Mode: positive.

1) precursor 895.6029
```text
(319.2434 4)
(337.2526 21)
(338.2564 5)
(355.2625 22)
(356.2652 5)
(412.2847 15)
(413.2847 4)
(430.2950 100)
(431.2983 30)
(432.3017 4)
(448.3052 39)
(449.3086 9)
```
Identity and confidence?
Composition C52H83N2O10+; not identified further. Likely class: Steroids and steroid derivatives. Retention 284 s.
Peaks:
448.3052 C26H42NO5+
430.2950 C26H40NO4+
412.2847 C26H38NO3+
355.2625 C24H35O2+
337.2526 C24H33O+

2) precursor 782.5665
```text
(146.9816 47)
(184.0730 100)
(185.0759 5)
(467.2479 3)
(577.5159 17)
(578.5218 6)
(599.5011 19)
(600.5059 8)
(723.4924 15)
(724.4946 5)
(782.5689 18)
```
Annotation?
Composition C42H82NNaO8P+; not identified further. Retention 479 s.
Peaks:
782.5689 C42H82NNaO8P+ (precursor)
723.4924 C39H73NaO8P+ (loss of C3H9N)
577.5159 C35H70NaO4+
146.9816 C2H5NaO4P+

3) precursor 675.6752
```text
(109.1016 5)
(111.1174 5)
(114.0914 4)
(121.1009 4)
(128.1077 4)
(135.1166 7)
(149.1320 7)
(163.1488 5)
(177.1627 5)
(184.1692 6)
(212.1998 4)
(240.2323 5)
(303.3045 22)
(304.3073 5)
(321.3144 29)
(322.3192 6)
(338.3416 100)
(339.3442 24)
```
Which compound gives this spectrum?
Composition C44H87N2O2+; not identified further. Retention 496 s.
Peaks:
338.3416 C22H44NO+
321.3144 C22H41O+
303.3045 C22H39+
240.2323 C15H30NO+
212.1998 C13H26NO+
184.1692 C11H22NO+
177.1627 C13H21+
163.1488 C12H19+
149.1320 C11H17+
135.1166 C10H15+
128.1077 C7H14NO+
121.1009 C9H13+
114.0914 C6H12NO+
111.1174 C8H15+
109.1016 C8H13+

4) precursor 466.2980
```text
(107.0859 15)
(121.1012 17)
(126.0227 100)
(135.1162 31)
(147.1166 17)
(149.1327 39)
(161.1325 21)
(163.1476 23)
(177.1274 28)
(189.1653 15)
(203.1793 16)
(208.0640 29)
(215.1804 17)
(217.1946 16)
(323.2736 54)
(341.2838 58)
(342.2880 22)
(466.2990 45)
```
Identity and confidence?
Composition C26H44NO4S+; not identified further. Retention 309 s.
Peaks:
466.2990 C26H44NO4S+ (precursor)
341.2838 C24H37O+
323.2736 C24H35+
217.1946 C16H25+
208.0640 C7H14NO4S+
203.1793 C15H23+
177.1274 C12H17O+
163.1476 C12H19+
161.1325 C12H17+
149.1327 C11H17+
147.1166 C11H15+
135.1162 C10H15+
126.0227 C2H8NO3S+
121.1012 C9H13+
107.0859 C8H11+

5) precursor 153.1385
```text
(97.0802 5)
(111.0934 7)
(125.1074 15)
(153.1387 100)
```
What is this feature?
Composition C9H17N2+; not identified further. Retention 666 s.
Peaks:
153.1387 C9H17N2+ (precursor)
125.1074 C7H13N2+ (loss of C2H4)

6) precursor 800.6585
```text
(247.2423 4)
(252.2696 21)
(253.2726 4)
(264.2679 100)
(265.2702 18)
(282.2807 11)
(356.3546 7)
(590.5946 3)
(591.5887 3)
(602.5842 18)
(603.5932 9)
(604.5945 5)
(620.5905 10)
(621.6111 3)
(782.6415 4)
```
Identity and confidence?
Ion C46H90NO9+, likely [M+H]+ of C46H89NO9; structure open. Likely class: Fatty Acyls. Retention 591 s.
Peaks:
602.5842 C40H76NO2+
264.2679 C18H34N+
247.2423 C18H31+

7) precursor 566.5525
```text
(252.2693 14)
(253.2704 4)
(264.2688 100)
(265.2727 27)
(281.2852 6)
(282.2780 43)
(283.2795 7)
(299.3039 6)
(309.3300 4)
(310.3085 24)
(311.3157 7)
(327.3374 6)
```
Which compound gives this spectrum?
Lipid: Cer 18:1;O2/18:0 (C36H71NO3, [M+H]+). Retention 592 s.
Peaks:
282.2780 C18H36NO+
264.2688 C18H34N+

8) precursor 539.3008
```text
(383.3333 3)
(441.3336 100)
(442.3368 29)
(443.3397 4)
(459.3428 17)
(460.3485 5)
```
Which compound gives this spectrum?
Ion C27H48NaO7S+, likely [M+Na]+ of C27H48O7S; structure open. Retention 313 s.
Peaks:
459.3428 C27H48NaO4+ (loss of SO3)
441.3336 C27H46NaO3+ (loss of H2O4S)

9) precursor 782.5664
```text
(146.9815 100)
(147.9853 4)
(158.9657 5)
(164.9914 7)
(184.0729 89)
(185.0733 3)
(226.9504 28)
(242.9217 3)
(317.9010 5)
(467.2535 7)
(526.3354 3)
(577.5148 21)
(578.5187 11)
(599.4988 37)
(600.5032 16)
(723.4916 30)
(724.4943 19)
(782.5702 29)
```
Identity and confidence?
Lipid PC 34:1 (C42H82NO8P, [M+Na]+); chains and positions are not fixed. Retention 734 s.
Peaks:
782.5702 C42H82NNaO8P+ (precursor)
723.4916 C39H73NaO8P+ (loss of C3H9N)
599.4988 C37H68NaO4+
577.5148 C35H70NaO4+
467.2535 C23H41NaO6P+
164.9914 C2H7NaO5P+
146.9815 C2H5NaO4P+

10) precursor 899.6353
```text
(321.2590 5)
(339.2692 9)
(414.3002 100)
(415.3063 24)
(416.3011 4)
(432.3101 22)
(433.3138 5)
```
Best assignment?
Composition C52H87N2O10+; not identified further. Retention 299 s.
Peaks:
432.3101 C26H42NO4+
416.3011 C22H42NO6+
414.3002 C26H40NO3+
Candidates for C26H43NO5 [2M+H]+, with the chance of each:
Glycoursodeoxycholic acid, CC(CCC(=O)NCC(=O)O)C1CCC2C3C(O)CC4CC(O)CCC4(C)C3CCC12C 0.30
glycodeoxycholic acid, CC(CCC(=O)NCC(=O)O)C1CCC2C3CCC4CC(O)CCC4(C)C3CC(O)C12C 0.06
Glycohyodeoxycholic acid, CC(CCC(=O)NCC(=O)O)C1CCC2C3CC(O)C4CC(O)CCC4(C)C3CCC12C 0.05
none of these 0.59

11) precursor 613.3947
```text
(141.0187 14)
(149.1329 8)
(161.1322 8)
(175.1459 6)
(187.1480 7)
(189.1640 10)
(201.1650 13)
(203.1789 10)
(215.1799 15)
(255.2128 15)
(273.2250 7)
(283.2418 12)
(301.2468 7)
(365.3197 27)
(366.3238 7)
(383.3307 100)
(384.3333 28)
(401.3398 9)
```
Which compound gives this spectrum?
Ion C33H57O10+, likely [M+H]+ of C33H56O10; structure open. Likely class: Steroids and steroid derivatives. Retention 300 s.
Peaks:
401.3398 C27H45O2+
383.3307 C27H43O+
283.2418 C21H31+
215.1799 C16H23+
203.1789 C15H23+
189.1640 C14H21+
187.1480 C14H19+
161.1322 C12H17+
149.1329 C11H17+
141.0187 C6H5O4+

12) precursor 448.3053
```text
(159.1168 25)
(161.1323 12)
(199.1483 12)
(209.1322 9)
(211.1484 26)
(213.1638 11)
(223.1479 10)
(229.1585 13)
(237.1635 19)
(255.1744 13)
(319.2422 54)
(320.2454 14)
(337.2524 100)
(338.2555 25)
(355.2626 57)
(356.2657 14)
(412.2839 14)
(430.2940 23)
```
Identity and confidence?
Composition C26H42NO5+; not identified further. Retention 283 s.
Peaks:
430.2940 C26H40NO4+ (loss of H2O)
412.2839 C26H38NO3+ (loss of 2 H2O)
355.2626 C24H35O2+ (loss of C2H7NO3)
337.2524 C24H33O+
319.2422 C24H31+
255.1744 C18H23O+
237.1635 C18H21+
229.1585 C16H21O+
223.1479 C17H19+
213.1638 C16H21+
211.1484 C16H19+
209.1322 C16H17+
199.1483 C15H19+
161.1323 C12H17+
159.1168 C12H15+

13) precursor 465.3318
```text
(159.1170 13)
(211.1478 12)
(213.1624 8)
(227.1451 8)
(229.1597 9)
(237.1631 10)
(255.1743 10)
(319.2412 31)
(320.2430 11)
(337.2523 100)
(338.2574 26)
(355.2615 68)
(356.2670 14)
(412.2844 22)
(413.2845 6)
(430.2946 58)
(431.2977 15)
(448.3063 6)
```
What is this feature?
Composition C26H45N2O5+; not identified further. Retention 283 s.
Peaks:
448.3063 C26H42NO5+ (loss of NH3)
430.2946 C26H40NO4+ (loss of H2O + NH3)
412.2844 C26H38NO3+ (loss of 2 H2O + NH3)
355.2615 C24H35O2+
337.2523 C24H33O+
319.2412 C24H31+
255.1743 C18H23O+
237.1631 C18H21+
211.1478 C16H19+
159.1170 C12H15+

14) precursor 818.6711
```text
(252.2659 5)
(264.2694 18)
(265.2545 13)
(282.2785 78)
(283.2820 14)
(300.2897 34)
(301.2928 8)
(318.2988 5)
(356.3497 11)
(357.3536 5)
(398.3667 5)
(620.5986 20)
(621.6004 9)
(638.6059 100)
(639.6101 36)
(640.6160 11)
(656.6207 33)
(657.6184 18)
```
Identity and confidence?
Ion C46H92NO10+, likely [M+H]+ of C46H91NO10; structure open. Retention 570 s.
Peaks:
657.6184 C44H81O3+
638.6059 C40H80NO4+
620.5986 C40H78NO3+
318.2988 C18H40NO3+
300.2897 C18H38NO2+
282.2785 C18H36NO+

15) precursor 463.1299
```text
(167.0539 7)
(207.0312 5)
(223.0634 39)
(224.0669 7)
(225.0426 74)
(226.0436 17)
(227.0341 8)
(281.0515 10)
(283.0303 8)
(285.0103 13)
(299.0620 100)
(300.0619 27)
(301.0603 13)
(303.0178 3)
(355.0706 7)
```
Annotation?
Composition C23H22F3N2O3S+; not identified further. Retention 423 s.
Peaks:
299.0620 C16H9F2N2O2+
281.0515 C16H7F2N2O+
167.0539 C6H12FO2S+

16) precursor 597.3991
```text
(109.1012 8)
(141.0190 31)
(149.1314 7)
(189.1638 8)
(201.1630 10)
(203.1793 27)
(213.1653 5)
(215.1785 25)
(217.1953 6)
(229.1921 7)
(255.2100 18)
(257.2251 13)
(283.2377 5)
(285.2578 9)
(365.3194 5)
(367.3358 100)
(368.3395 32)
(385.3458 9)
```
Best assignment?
Ion C33H57O9+, likely [M+H]+ of C33H56O9; structure open. Retention 335 s.
Peaks:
385.3458 C27H45O+
367.3358 C27H43+
285.2578 C21H33+
257.2251 C19H29+
255.2100 C19H27+
217.1953 C16H25+
215.1785 C16H23+
203.1793 C15H23+
201.1630 C15H21+
189.1638 C14H21+
149.1314 C11H17+
141.0190 C6H5O4+
109.1012 C8H13+

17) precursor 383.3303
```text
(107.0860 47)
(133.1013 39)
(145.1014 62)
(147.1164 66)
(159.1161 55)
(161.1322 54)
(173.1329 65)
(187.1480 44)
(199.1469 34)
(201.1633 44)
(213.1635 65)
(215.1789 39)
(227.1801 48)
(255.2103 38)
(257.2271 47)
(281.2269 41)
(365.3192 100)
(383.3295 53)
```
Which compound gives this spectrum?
Composition C27H43O+; not identified further. Likely class: Steroids and steroid derivatives. May be an in-source fragment. Retention 314 s.
Peaks:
383.3295 C27H43O+ (precursor)
365.3192 C27H41+ (loss of H2O)
281.2269 C21H29+
255.2103 C19H27+
227.1801 C17H23+
215.1789 C16H23+
213.1635 C16H21+
201.1633 C15H21+
199.1469 C15H19+
187.1480 C14H19+
173.1329 C13H17+
161.1322 C12H17+
159.1161 C12H15+
147.1164 C11H15+
145.1014 C11H13+
133.1013 C10H13+
107.0860 C8H11+

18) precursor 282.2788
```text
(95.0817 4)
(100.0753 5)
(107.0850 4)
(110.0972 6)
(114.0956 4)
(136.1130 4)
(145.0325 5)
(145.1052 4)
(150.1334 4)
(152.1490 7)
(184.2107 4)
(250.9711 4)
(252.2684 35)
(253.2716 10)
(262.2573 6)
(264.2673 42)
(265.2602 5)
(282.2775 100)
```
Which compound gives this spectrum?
Composition C18H36NO+; not identified further. Retention 327 s.
Peaks:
282.2775 C18H36NO+ (precursor)
264.2673 C18H34N+ (loss of H2O)
252.2684 C17H34N+ (loss of CH2O)
110.0972 C7H12N+
107.0850 C8H11+
100.0753 C5H10NO+

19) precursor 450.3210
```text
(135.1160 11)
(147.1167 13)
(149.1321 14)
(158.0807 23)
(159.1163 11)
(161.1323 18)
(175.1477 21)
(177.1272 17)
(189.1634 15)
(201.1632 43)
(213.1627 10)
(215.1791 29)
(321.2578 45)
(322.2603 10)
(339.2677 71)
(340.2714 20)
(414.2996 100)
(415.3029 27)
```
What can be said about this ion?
Composition C26H44NO5+; not identified further. May be an in-source fragment. Retention 298 s.
Peaks:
414.2996 C26H40NO3+ (loss of 2 H2O)
339.2677 C24H35O+
321.2578 C24H33+
215.1791 C16H23+
213.1627 C16H21+
201.1632 C15H21+
189.1634 C14H21+
177.1272 C12H17O+
175.1477 C13H19+
161.1323 C12H17+
159.1163 C12H15+
158.0807 C7H12NO3+
149.1321 C11H17+
147.1167 C11H15+
135.1160 C10H15+

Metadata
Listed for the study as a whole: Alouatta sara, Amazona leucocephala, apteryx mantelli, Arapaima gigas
Instrument: maXis
Method: Kinetex Polar C18, qTOF maXis, positive mode
Extract: methanol, 6x diluted
Data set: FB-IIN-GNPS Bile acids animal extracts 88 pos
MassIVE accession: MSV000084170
